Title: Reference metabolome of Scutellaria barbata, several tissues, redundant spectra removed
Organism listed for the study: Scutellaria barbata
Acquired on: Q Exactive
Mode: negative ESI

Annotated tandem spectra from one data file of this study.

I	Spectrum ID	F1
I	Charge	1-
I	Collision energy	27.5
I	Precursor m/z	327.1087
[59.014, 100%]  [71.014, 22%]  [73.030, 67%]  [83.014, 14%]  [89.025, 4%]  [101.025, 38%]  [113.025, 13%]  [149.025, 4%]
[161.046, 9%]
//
Ion C15H19O8-, likely [M-H]- of C15H20O8; structure open.
Annotated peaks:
- 161.046: C6H9O5-
- 149.025: C8H5O3-
- 113.025: C5H5O3-
- 101.025: C4H5O3-
- 89.025: C3H5O3-
- 83.014: C4H3O2-
- 73.030: C3H5O2-
- 71.014: C3H3O2-
- 59.014: C2H3O2-

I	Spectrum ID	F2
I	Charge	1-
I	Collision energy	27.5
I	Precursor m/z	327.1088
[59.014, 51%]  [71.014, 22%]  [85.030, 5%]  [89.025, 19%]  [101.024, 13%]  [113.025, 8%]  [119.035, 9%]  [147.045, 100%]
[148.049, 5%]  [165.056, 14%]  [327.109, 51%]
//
Ion C15H19O8-, likely [M-H]- of C15H20O8; structure open.
Structure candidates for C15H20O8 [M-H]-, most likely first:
- O=C(O)C(Cc1ccccc1)OC1OC(CO)C(O)C(O)C1O (in silico), p=22%
- none of these, p=78%
Annotated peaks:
- 327.109: C15H19O8- precursor
- 165.056: C9H9O3-
- 147.045: C9H7O2-
- 119.035: C4H7O4-
- 113.025: C5H5O3-
- 101.024: C4H5O3-
- 89.025: C3H5O3-
- 85.030: C4H5O2-
- 71.014: C3H3O2-
- 59.014: C2H3O2-

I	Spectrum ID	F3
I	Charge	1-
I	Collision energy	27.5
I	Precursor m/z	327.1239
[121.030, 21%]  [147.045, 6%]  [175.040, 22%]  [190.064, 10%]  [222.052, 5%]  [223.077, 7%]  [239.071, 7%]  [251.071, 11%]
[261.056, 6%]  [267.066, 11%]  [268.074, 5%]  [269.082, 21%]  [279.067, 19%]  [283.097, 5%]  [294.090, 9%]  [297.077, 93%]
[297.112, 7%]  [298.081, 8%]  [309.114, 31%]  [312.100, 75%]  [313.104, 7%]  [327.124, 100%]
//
The ion is C19H19O5-.
Annotated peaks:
- 327.124: C19H19O5- precursor
- 312.100: C18H16O5-•
- 309.114: C19H17O4- loss of H2O
- 297.077: C17H13O5- loss of C2H6
- 294.090: C18H14O4-•
- 283.097: C17H15O4- loss of C2H4O
- 279.067: C17H11O4- loss of C2H8O
- 269.082: C16H13O4- loss of C3H6O
- 267.066: C16H11O4- loss of C3H8O
- 261.056: C17H9O3- loss of C2H10O2
- 251.071: C16H11O3- loss of C3H8O2
- 239.071: C15H11O3- loss of C4H8O2
- 223.077: C15H11O2-
- 190.064: C11H10O3-•
- 175.040: C10H7O3-
- 147.045: C9H7O2-
- 121.030: C7H5O2-

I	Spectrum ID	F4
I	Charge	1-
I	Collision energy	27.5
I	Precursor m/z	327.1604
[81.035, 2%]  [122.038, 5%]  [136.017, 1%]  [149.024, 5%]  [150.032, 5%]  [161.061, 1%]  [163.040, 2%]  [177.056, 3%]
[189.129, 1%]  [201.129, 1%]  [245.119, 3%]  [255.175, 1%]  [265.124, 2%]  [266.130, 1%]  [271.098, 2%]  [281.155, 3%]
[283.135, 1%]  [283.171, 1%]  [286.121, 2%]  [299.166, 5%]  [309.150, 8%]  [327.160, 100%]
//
The ion is C20H23O4-.
Annotated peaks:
- 327.160: C20H23O4- precursor
- 309.150: C20H21O3- loss of H2O
- 299.166: C19H23O3- loss of CO
- 286.121: C17H18O4-•
- 283.171: C19H23O2- loss of CO2
- 283.135: C18H19O3- loss of C2H4O
- 281.155: C19H21O2- loss of CH2O2
- 271.098: C16H15O4- loss of C4H8
- 265.124: C18H17O2- loss of C2H6O2
- 255.175: C18H23O- loss of C2O3
- 245.119: C15H17O3- loss of C5H6O
- 201.129: C14H17O-
- 189.129: C13H17O-
- 177.056: C10H9O3-
- 163.040: C9H7O3-
- 161.061: C10H9O2-
- 150.032: C8H6O3-•
- 149.024: C8H5O3-
- 136.017: C7H4O3-•
- 122.038: C7H6O2-•
- 81.035: C5H5O-

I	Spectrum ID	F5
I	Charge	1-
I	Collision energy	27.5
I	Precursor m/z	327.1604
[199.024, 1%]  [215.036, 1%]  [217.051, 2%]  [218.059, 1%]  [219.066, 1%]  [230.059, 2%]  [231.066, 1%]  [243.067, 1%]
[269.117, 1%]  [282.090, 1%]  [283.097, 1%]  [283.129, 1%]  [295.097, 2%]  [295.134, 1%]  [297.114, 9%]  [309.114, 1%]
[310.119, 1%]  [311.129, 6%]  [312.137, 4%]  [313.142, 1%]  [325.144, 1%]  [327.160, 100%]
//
The ion is C20H23O4-.
Annotated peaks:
- 327.160: C20H23O4- precursor
- 312.137: C19H20O4-•
- 311.129: C19H19O4- loss of CH4
- 297.114: C18H17O4- loss of C2H6
- 295.134: C19H19O3- loss of CH4O
- 243.067: C14H11O4- loss of C6H12
- 231.066: C13H11O4- loss of C7H12
- 230.059: C13H10O4-•
- 219.066: C12H11O4-
- 217.051: C12H9O4-
- 215.036: C12H7O4-

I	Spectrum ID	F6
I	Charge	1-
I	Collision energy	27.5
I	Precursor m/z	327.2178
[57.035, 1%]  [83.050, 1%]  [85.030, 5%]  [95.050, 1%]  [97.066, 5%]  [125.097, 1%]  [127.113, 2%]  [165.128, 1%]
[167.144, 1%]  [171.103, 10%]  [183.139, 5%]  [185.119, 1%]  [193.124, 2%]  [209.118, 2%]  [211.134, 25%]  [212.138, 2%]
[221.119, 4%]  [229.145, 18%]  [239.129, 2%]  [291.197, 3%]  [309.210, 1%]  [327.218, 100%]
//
Lipid FA 18:2;O3 (C18H32O5, [M-H]-), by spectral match. Class: fatty acid.
Annotated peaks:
- 327.218: C18H31O5- precursor
- 291.197: C18H27O3- loss of 2 H2O
- 239.129: C13H19O4- loss of C5H12O
- 229.145: C12H21O4- loss of C6H10O
- 211.134: C12H19O3-
- 209.118: C12H17O3-
- 193.124: C12H17O2-
- 185.119: C10H17O3-
- 183.139: C11H19O2-
- 171.103: C9H15O3-
- 167.144: C11H19O-
- 165.128: C11H17O-
- 127.113: C8H15O-
- 97.066: C6H9O-
- 95.050: C6H7O-
- 85.030: C4H5O2-
- 57.035: C3H5O-

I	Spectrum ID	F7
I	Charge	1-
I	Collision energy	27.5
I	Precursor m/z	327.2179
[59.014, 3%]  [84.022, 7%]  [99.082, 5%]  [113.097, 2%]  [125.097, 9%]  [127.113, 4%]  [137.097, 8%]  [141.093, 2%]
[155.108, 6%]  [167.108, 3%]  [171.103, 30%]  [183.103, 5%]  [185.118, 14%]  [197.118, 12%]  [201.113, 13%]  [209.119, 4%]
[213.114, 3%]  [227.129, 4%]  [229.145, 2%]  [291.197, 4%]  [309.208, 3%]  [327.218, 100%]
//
Ion C18H31O5-, likely [M-H]- of C18H32O5; structure open.
Annotated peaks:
- 327.218: C18H31O5- precursor
- 309.208: C18H29O4- loss of H2O
- 291.197: C18H27O3- loss of 2 H2O
- 229.145: C12H21O4- loss of C6H10O
- 227.129: C12H19O4-
- 213.114: C11H17O4-
- 209.119: C12H17O3-
- 201.113: C10H17O4-
- 197.118: C11H17O3-
- 185.118: C10H17O3-
- 183.103: C10H15O3-
- 171.103: C9H15O3-
- 167.108: C10H15O2-
- 155.108: C9H15O2-
- 141.093: C8H13O2-
- 137.097: C9H13O-
- 127.113: C8H15O-
- 125.097: C8H13O-
- 113.097: C7H13O-
- 99.082: C6H11O-
- 59.014: C2H3O2-

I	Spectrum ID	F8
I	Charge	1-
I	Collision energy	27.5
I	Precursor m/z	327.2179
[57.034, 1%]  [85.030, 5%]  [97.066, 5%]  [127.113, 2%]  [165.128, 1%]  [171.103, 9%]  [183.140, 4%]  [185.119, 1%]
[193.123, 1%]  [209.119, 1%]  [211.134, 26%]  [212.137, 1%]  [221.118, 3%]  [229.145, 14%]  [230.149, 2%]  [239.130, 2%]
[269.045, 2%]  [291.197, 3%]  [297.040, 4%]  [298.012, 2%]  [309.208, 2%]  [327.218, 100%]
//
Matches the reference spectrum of FA 18:2;O3: C18H32O5, ion [M-H]-. Compound class: fatty acid.
Annotated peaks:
- 327.218: C18H31O5- precursor
- 309.208: C18H29O4- loss of H2O
- 291.197: C18H27O3- loss of 2 H2O
- 239.130: C13H19O4- loss of C5H12O
- 229.145: C12H21O4- loss of C6H10O
- 211.134: C12H19O3-
- 209.119: C12H17O3-
- 193.123: C12H17O2-
- 185.119: C10H17O3-
- 183.140: C11H19O2-
- 171.103: C9H15O3-
- 165.128: C11H17O-
- 127.113: C8H15O-
- 97.066: C6H9O-
- 85.030: C4H5O2-
- 57.034: C3H5O-

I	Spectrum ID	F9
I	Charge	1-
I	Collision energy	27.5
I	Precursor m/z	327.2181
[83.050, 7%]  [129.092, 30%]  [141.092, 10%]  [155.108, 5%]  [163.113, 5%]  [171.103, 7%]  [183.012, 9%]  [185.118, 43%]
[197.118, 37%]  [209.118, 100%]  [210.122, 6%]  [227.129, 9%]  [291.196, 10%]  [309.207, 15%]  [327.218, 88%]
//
The ion is C18H31O5-. Class: Fatty Acyls.
Annotated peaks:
- 327.218: C18H31O5- precursor
- 309.207: C18H29O4- loss of H2O
- 291.196: C18H27O3- loss of 2 H2O
- 227.129: C12H19O4-
- 209.118: C12H17O3-
- 197.118: C11H17O3-
- 185.118: C10H17O3-
- 171.103: C9H15O3-
- 163.113: C11H15O-
- 155.108: C9H15O2-
- 141.092: C8H13O2-
- 129.092: C7H13O2-
- 83.050: C5H7O-

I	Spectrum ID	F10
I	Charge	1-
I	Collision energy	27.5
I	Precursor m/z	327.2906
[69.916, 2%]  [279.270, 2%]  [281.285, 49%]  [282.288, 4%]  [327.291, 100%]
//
The ion is C20H39O3-. Class: Fatty Acyls.
Annotated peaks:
- 327.291: C20H39O3- precursor
- 281.285: C19H37O- loss of CH2O2
- 279.270: C19H35O- loss of CH4O2

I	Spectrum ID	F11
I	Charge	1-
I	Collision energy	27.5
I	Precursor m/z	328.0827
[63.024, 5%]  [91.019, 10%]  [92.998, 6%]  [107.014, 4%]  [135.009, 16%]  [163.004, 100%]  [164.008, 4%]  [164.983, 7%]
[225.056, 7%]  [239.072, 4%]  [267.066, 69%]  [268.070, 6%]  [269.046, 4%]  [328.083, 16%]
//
Ion C17H14NO6-, likely [M-H]- of C17H15NO6; structure open.
Annotated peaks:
- 328.083: C17H14NO6- precursor
- 269.046: C15H9O5- loss of C2H5NO
- 267.066: C16H11O4- loss of CH3NO2
- 239.072: C15H11O3- loss of C2H3NO3
- 225.056: C14H9O3-
- 63.024: C5H3-

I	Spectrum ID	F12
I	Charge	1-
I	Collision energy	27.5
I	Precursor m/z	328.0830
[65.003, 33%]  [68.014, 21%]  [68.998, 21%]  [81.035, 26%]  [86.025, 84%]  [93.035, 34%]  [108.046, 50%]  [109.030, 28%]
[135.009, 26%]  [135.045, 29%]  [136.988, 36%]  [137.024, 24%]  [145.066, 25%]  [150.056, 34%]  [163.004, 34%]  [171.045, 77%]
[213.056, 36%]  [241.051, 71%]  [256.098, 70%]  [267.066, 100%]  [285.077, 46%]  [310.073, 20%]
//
Ion C17H14NO6-, likely [M-H]- of C17H15NO6; structure open.
Annotated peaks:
- 310.073: C17H12NO5- loss of H2O
- 285.077: C16H13O5- loss of HNCO
- 267.066: C16H11O4- loss of CH3NO2
- 256.098: C15H14NO3- loss of C2O3
- 241.051: C14H9O4- loss of C3H5NO2
- 213.056: C13H9O3-
- 171.045: C11H7O2-
- 150.056: C8H8NO2-
- 145.066: C10H9O-
- 137.024: C7H5O3-
- 135.045: C8H7O2-
- 109.030: C6H5O2-
- 108.046: C6H6NO-
- 93.035: C6H5O-
- 86.025: C3H4NO2-
- 81.035: C5H5O-
- 68.998: C3HO2-
- 68.014: C3H2NO-
- 65.003: C4HO-

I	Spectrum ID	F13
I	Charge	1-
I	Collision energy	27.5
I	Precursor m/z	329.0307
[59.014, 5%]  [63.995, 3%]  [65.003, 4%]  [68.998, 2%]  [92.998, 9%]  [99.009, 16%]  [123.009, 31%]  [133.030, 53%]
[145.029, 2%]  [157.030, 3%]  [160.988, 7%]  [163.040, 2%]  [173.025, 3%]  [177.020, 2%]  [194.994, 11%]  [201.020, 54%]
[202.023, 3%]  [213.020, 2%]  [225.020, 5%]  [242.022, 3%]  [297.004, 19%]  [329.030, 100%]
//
The ion is C16H9O8-.
Annotated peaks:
- 329.030: C16H9O8- precursor
- 177.020: C9H5O4-
- 145.029: C9H5O2-
- 133.030: C8H5O2-
- 99.009: C4H3O3-
- 68.998: C3HO2-
- 65.003: C4HO-

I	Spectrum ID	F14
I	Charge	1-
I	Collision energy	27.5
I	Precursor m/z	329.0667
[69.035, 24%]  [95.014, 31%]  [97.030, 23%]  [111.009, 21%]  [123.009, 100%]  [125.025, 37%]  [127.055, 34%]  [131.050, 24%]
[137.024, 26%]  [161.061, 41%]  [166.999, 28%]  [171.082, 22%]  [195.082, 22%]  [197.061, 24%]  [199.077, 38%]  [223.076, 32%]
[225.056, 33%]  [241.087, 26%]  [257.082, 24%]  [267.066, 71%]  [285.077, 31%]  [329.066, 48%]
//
Ion C17H13O7-, likely [M-H]- of C17H14O7; structure open.
Annotated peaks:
- 329.066: C17H13O7- precursor
- 285.077: C16H13O5- loss of CO2
- 267.066: C16H11O4- loss of CH2O3
- 257.082: C15H13O4- loss of C2O3
- 241.087: C15H13O3- loss of C2O4
- 225.056: C14H9O3-
- 223.076: C15H11O2-
- 199.077: C13H11O2-
- 197.061: C13H9O2-
- 195.082: C14H11O-
- 161.061: C10H9O2-
- 137.024: C7H5O3-
- 131.050: C9H7O-
- 127.055: C10H7-
- 125.025: C6H5O3-
- 111.009: C5H3O3-
- 97.030: C5H5O2-
- 95.014: C5H3O2-
- 69.035: C4H5O-

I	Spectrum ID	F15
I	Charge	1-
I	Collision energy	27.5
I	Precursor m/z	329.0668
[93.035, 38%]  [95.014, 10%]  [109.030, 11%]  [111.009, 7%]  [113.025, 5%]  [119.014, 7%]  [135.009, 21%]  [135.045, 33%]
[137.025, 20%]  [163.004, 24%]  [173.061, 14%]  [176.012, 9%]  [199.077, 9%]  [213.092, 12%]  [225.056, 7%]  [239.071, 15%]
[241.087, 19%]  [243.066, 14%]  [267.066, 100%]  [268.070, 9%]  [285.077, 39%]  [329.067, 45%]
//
Ion C17H13O7-, likely [M-H]- of C17H14O7; structure open.
Annotated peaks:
- 329.067: C17H13O7- precursor
- 285.077: C16H13O5- loss of CO2
- 267.066: C16H11O4- loss of CH2O3
- 243.066: C14H11O4- loss of C3H2O3
- 241.087: C15H13O3- loss of C2O4
- 239.071: C15H11O3- loss of C2H2O4
- 225.056: C14H9O3-
- 213.092: C14H13O2-
- 199.077: C13H11O2-
- 173.061: C11H9O2-
- 137.025: C7H5O3-
- 135.045: C8H7O2-
- 113.025: C5H5O3-
- 111.009: C5H3O3-
- 109.030: C6H5O2-
- 95.014: C5H3O2-
- 93.035: C6H5O-

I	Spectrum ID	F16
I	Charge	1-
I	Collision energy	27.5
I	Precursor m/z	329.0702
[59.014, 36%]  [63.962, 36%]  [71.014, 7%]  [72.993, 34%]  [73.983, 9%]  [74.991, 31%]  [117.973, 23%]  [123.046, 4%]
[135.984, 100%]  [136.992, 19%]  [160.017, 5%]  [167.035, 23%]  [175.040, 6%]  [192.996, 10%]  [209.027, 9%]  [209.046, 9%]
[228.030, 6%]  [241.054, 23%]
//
C14H17O7S- fits the precursor and fragments; [M-H]- of C14H18O7S. Structure not assigned.
Annotated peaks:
- 241.054: C11H13O4S- loss of C3H4O3
- 209.046: C10H9O5-
- 209.027: C10H9O3S-
- 192.996: C9H5O3S-
- 175.040: C10H7O3-
- 167.035: C8H7O4-
- 136.992: C3H5O4S-
- 123.046: C7H7O2-
- 74.991: C2H3OS-
- 72.993: C2HO3-
- 71.014: C3H3O2-
- 59.014: C2H3O2-

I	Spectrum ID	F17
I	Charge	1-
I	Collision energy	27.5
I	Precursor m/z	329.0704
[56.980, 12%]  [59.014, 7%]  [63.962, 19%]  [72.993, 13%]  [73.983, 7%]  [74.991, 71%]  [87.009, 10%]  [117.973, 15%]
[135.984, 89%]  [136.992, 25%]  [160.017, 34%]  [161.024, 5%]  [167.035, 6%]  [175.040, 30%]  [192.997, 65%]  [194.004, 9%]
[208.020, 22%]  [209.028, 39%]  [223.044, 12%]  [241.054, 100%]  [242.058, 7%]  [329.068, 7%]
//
Level 4: C14H18O7S | [M-H]-.
Annotated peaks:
- 329.068: C14H17O7S- precursor
- 241.054: C11H13O4S- loss of C3H4O3
- 223.044: C11H11O3S-
- 209.028: C10H9O3S-
- 208.020: C10H8O3S-•
- 192.997: C9H5O3S-
- 175.040: C10H7O3-
- 167.035: C8H7O4-
- 161.024: C9H5O3-
- 136.992: C3H5O4S-
- 87.009: C3H3O3-
- 74.991: C2H3OS-
- 72.993: C2HO3-
- 59.014: C2H3O2-
- 56.980: C2HS-

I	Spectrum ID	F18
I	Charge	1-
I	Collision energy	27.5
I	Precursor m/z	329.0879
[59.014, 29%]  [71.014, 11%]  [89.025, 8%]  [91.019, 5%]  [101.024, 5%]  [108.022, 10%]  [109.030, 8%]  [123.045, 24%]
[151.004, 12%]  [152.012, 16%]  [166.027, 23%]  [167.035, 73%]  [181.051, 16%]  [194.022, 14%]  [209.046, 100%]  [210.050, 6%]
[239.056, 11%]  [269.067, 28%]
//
The ion is C14H17O9-.
Annotated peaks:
- 269.067: C12H13O7- loss of C2H4O2
- 239.056: C11H11O6- loss of C3H6O3
- 209.046: C10H9O5-
- 194.022: C9H6O5-•
- 181.051: C9H9O4-
- 167.035: C8H7O4-
- 166.027: C8H6O4-•
- 152.012: C7H4O4-•
- 123.045: C7H7O2-
- 109.030: C6H5O2-
- 108.022: C6H4O2-•
- 101.024: C4H5O3-
- 89.025: C3H5O3-
- 71.014: C3H3O2-
- 59.014: C2H3O2-

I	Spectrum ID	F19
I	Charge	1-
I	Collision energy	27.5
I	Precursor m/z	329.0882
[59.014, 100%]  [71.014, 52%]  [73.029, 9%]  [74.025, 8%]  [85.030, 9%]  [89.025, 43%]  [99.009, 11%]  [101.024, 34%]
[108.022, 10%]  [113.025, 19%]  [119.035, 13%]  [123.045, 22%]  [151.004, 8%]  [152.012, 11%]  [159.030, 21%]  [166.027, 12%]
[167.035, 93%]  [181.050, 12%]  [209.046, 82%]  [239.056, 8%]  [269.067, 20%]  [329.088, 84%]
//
The ion is C14H17O9-.
Annotated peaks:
- 329.088: C14H17O9- precursor
- 269.067: C12H13O7- loss of C2H4O2
- 239.056: C11H11O6- loss of C3H6O3
- 209.046: C10H9O5-
- 181.050: C9H9O4-
- 167.035: C8H7O4-
- 166.027: C8H6O4-•
- 159.030: C6H7O5-
- 152.012: C7H4O4-•
- 123.045: C7H7O2-
- 119.035: C4H7O4-
- 113.025: C5H5O3-
- 108.022: C6H4O2-•
- 101.024: C4H5O3-
- 99.009: C4H3O3-
- 89.025: C3H5O3-
- 85.030: C4H5O2-
- 73.029: C3H5O2-
- 71.014: C3H3O2-
- 59.014: C2H3O2-

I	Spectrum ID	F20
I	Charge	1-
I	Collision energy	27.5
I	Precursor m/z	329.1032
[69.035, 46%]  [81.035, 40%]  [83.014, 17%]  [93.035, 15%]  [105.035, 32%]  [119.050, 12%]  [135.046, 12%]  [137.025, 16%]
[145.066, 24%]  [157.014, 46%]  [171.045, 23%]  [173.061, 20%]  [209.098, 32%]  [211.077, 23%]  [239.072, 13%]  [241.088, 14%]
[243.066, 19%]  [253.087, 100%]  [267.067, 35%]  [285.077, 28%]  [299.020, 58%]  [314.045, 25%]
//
Ion C18H17O6-, likely [M-H]- of C18H18O6; structure open.
Annotated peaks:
- 285.077: C16H13O5- loss of C2H4O
- 267.067: C16H11O4- loss of C2H6O2
- 253.087: C16H13O3- loss of C2H4O3
- 243.066: C14H11O4- loss of C4H6O2
- 241.088: C15H13O3- loss of C3H4O3
- 239.072: C15H11O3- loss of C3H6O3
- 211.077: C14H11O2-
- 209.098: C15H13O-
- 173.061: C11H9O2-
- 171.045: C11H7O2-
- 157.014: C6H5O5-
- 145.066: C10H9O-
- 137.025: C7H5O3-
- 135.046: C8H7O2-
- 119.050: C8H7O-
- 105.035: C7H5O-
- 93.035: C6H5O-
- 83.014: C4H3O2-
- 81.035: C5H5O-
- 69.035: C4H5O-
